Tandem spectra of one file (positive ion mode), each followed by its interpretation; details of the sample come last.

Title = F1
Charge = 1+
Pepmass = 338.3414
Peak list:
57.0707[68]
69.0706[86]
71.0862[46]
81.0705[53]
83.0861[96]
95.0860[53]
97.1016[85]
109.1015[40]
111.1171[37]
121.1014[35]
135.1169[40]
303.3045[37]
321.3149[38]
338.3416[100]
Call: Composition C22H44NO+; not identified further. Possibly formed in the source. Retention 9.1 min.

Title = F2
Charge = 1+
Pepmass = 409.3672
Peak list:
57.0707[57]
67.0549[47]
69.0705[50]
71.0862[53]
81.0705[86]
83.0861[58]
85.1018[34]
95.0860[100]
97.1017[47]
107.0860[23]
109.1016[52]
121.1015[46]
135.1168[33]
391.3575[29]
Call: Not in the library, but it fragments like FA 22:1 offset by +70.0419 = +C4H6O. Formula C26H48O3, [M+H]+. Retention 8.9 min.

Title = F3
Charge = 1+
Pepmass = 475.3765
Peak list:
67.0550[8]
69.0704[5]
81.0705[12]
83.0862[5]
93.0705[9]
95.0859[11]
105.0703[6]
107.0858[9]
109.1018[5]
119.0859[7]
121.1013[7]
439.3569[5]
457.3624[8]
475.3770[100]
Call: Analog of Methyl Deoxycholate (COC(=O)CCC(C)C1CCC2C3CCC4CC(O)CCC4(C)C3CC(O)C12C); mass difference +68.0626, +C5H8. Formula C30H50O4, [M+H]+. The link is tentative. Retention 8.9 min.

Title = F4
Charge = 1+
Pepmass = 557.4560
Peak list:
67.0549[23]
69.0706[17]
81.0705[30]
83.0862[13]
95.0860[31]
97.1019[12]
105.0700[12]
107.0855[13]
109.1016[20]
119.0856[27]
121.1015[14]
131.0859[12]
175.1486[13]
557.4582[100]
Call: Composition C36H61O4+; not identified further. Retention 9.0 min.

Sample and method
Source: Homo sapiens
Instrument: Q Exactive
This injection: extract: methanol-water (4:1); material: blood plasma; clinical group: Alzheimer's disease or chronic illness; method: C18 reverse phase, positive mode, Q Exactive
Data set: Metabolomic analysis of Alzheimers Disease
Keywords: Alzheimer's, Plasma, CSF
